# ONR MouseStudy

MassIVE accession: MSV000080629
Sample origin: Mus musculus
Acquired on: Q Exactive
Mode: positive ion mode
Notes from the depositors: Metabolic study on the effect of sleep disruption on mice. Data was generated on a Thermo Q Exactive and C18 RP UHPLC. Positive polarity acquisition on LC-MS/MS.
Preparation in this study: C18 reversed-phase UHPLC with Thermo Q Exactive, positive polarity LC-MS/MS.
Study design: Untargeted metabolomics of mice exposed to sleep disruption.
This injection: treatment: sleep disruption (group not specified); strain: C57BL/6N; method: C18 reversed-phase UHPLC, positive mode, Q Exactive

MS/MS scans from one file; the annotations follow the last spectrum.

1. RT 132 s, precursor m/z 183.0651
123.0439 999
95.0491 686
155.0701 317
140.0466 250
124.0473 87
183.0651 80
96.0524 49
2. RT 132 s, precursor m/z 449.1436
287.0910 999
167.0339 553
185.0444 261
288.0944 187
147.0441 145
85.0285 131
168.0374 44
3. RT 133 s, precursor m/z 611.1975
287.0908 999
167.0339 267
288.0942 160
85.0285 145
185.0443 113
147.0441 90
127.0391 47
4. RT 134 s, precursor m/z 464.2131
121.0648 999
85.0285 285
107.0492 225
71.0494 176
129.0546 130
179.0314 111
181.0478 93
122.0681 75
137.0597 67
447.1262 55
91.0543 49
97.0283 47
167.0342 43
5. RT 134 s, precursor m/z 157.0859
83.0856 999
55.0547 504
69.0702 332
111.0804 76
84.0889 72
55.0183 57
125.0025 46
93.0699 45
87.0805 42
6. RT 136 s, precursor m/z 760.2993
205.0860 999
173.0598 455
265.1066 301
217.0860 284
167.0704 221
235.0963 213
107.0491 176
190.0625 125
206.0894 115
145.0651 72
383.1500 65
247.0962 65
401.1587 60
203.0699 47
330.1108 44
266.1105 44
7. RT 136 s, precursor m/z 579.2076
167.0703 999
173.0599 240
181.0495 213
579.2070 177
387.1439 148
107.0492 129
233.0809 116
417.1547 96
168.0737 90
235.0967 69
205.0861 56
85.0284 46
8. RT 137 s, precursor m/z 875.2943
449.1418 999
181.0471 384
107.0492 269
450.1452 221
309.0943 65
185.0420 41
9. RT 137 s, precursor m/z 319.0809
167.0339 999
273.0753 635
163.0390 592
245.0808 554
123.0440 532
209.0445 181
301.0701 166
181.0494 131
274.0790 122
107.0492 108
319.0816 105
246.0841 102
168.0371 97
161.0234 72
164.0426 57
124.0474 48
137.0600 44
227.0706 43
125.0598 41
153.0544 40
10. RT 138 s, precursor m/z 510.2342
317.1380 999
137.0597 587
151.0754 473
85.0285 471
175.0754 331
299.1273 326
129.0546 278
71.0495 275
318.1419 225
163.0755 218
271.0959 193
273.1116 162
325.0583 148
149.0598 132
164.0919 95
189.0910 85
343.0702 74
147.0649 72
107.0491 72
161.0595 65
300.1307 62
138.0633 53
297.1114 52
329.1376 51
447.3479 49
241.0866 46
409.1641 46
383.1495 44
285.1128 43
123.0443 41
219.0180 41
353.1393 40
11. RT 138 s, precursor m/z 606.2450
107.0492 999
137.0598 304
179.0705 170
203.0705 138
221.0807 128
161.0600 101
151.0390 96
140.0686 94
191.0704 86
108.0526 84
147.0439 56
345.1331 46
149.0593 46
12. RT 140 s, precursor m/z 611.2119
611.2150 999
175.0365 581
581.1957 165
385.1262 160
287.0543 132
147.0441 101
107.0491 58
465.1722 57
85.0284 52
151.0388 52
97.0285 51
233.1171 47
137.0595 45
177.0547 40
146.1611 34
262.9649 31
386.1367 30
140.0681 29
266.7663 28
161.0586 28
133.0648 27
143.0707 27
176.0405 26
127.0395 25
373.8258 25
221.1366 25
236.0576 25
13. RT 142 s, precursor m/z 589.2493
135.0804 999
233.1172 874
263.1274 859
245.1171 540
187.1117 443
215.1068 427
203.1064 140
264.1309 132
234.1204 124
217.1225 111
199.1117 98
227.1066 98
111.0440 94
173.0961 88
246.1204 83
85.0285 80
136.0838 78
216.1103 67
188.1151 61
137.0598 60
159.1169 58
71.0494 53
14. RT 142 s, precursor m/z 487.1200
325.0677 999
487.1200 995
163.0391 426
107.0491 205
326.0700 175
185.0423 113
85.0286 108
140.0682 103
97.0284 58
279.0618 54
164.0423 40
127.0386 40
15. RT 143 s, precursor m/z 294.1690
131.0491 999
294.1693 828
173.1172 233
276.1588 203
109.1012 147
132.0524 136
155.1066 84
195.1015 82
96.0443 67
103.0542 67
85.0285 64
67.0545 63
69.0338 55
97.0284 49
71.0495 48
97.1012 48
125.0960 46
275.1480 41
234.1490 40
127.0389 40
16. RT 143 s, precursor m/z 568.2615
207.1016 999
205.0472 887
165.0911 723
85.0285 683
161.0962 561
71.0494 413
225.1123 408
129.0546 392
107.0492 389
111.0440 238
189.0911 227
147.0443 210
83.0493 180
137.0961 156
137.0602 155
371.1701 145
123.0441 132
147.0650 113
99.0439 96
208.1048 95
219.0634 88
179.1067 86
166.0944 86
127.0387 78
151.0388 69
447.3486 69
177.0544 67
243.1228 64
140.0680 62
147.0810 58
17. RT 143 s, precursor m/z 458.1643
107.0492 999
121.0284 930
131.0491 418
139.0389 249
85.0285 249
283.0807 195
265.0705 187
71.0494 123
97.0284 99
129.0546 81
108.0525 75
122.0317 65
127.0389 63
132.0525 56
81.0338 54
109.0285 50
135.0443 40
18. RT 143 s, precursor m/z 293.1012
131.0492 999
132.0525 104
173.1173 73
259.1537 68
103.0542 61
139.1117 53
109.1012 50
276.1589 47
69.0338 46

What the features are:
1 (183.0651): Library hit: Syringaldehyde; C9H10O4; [M+H]+; COc1cc(C=O)cc(OC)c1O. Belongs to Benzenoids > Phenols.
2 (449.1436): C22H25O10+; most likely C22H24O10 as [M+H]+. No structure assigned. Class: Flavonoids. (p = 0.99).
Structure candidates for C22H24O10 [M+H]+, most likely first: Sakuranin, COc1cc2c(c(OC3OC(CO)C(O)C(O)C3O)c1)C(=O)CC(c1ccc(O)cc1)O2 (35%); COc1cc(O)c2c(c1)OC(c1ccc(OC3OC(CO)C(O)C(O)C3O)cc1)CC2=O (12%); not listed (53%)
3 (611.1975): Fragment formulas: 287.0908 C16H15O5+, 127.0391 C6H7O3+, 85.0285 C4H5O2+. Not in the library, but it fragments like a known compound (COc1cc(O)c2c(=O)c(OC3OC(CO)C(O)C(O)C3OC3OC(CO)C(O)C(O)C3O)c(-c3ccc(O)cc3)oc2c1) offset by -13.9793 = +H2 -O. So [M+H]+ of C28H34O15. Probably a carbonyl reduced to CH2; the site is not known. Treat the relationship as a lead only.
4 (464.2131): C20H34NO11+; most likely C20H30O11 as [M+NH4]+. No structure assigned. (p = 0.94).
Structure candidates for C20H30O11 [M+NH4]+, most likely first: COc1ccccc1COC1OC(COC2OC(C)C(O)C(O)C2O)C(O)C(O)C1O (in silico) (7%); CC1OC(OCC2OC(Oc3ccc(CCO)cc3)C(O)C(O)C2O)C(O)C(O)C1O (6%); not listed (87%)
5 (157.0859): The ion is C8H13O3+.
6 (760.2993): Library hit: Eleutheroside E; C34H46O18; [M+NH4]+; COc1cc(C2OCC3C(c4cc(OC)c(OC5OC(CO)C(O)C(O)C5O)c(OC)c4)OCC23)cc(OC)c1OC1OC(CO)C(O)C(O)C1O. A positional isomer or stereoisomer could give the same spectrum. Class: Lignans, neolignans and related compounds / Lignan glycosides.
7 (579.2076): The ion is C28H35O13+. Class: Lignan glycosides. (p = 1.00).
Structure candidates for C28H36O14 [M+H-H2O]+, most likely first: COc1cc(C2OCC3(OC4OC(CO)C(O)C(O)C4O)C(c4cc(OC)c(O)c(OC)c4)OCC23)cc(OC)c1O (15%); not listed (85%)
8 (875.2943): No confident match or formula.
9 (319.0809): COc1cc(O)c2c(c1)OC(c1ccc(O)c(O)c1)C(O)C2=O or a close isomer (C16H14O7, [M+H]+). Class: Flavonoids. (p = 0.91).
Structure candidates for C16H14O7 [M+H]+, most likely first: COc1cc(O)c2c(c1)OC(c1ccc(O)c(O)c1)C(O)C2=O (28%); Cc1c(O)cc2c(c1O)C(=O)C(O)C(c1ccc(O)c(O)c1)O2 (11%); Cc1c(O)cc(O)c2c1OC(c1ccc(O)c(O)c1)C(O)C2=O (5%); not listed (56%)
10 (510.2342): Massonianoside B, C25H32O10, [M+NH4]+, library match (level 2). SMILES COc1cc(C2Oc3c(O)cc(CCCO)cc3C2CO)ccc1OC1OC(C)C(O)C(O)C1O Stereochemistry is not determined. (Phenylpropanoids and polyketides / 2-arylbenzofuran flavonoids)
11 (606.2450): Unassigned.
12 (611.2119): Not annotated.
13 (589.2493): The ion is C27H41O14+. Class: Prenol lipids.
14 (487.1200): C22H24NaO11+; most likely C22H24O11 as [M+Na]+. No structure assigned. Class: Flavonoids.
15 (294.1690): The ion is C16H24NO4+.
16 (568.2615): C24H42NO14+; most likely C24H38O14 as [M+NH4]+. No structure assigned.
17 (458.1643): C20H28NO11+; most likely C20H24O11 as [M+NH4]+. No structure assigned.
18 (293.1012): The ion is C15H17O6+. Class: Cinnamic acids and derivatives.
Structure candidates for C15H18O7 [M+H-H2O]+, most likely first: 1-O-trans-cinnamoyl-beta-D-glucopyranose, O=C(C=Cc1ccccc1)OC1OC(CO)C(O)C(O)C1O (7%); t-Cinnamoyl glucose, O=C(C=Cc1ccccc1)OCC1OC(O)C(O)C(O)C1O (7%); not listed (86%)
